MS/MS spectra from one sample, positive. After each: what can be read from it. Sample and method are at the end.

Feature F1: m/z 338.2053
(70.066, 7) = C4H8N+
(72.081, 4) = C4H10N+
(84.045, 3) = C4H6NO+
(84.082, 4) = C5H10N+
(86.097, 7) = C5H12N+
(112.037, 3) = C3H7NNaO2+
(154.084, 17) = C6H13NNaO2+ (loss of C9H16N2O2)
(164.069, 6) = C7H11NNaO2+ (loss of C8H18N2O2)
(225.121, 45) = C9H18N2NaO3+ (loss of C6H11NO)
(338.205, 100) = C15H29N3NaO4+ (precursor)
Annotation: C15H29N3NaO4+; most likely C15H29N3O4 as [M+Na]+. No structure assigned. Retention 158 s.

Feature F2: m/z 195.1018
(58.066, 24)
(107.086, 22) = C8H11+ (loss of C3H4O3)
(111.044, 35) = C6H7O2+ (loss of C5H8O)
(131.086, 53) = C10H11+ (loss of CH2O2 + H2O)
(135.044, 100) = C8H7O2+ (loss of C3H8O)
(135.081, 46) = C9H11O+ (loss of C2H4O2)
(149.096, 50) = C10H13O+ (loss of CH2O2)
(159.080, 37) = C11H11O+ (loss of 2 H2O)
(177.091, 82) = C11H13O2+ (loss of H2O)
(195.101, 22) = C11H15O3+ (precursor)
Annotation: Composition C11H15O3+; not identified further. Retention 155 s.

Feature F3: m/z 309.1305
(70.066, 7) = C4H8N+
(84.081, 9) = C5H10N+
(86.097, 6) = C5H12N+
(121.065, 3) = C8H9O+ (loss of C4H8N6O3)
(129.102, 3) = C6H13N2O+ (loss of C6H4N4O3)
(139.050, 17) = C6H7N2O2+ (loss of C6H10N4O2)
(150.078, 4) = C6H8N5+ (loss of C6H9NO4)
(152.056, 3) = C5H6N5O+ (loss of C7H11NO3)
(291.120, 9) = C12H15N6O3+ (loss of H2O)
(309.131, 100) = C12H17N6O4+ (precursor)
Annotation: Formula only (level 4): C12H16N6O4, [M+H]+. Retention 157 s.

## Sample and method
Species: Rattus norvegicus
Mass spectrometer: Q Exactive
Method: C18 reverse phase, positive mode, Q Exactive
Material: feces
Latitude and longitude as deposited: 42.06 N, 87.67 W
Treatment: prebiotic diet (GOS and polydextrose)
Time: time point 2
Strain: Sprague Dawley
Extract: methanol-water methanol-water (1:1)
Dataset: ONR Primary - Stool and Plasma
Keywords: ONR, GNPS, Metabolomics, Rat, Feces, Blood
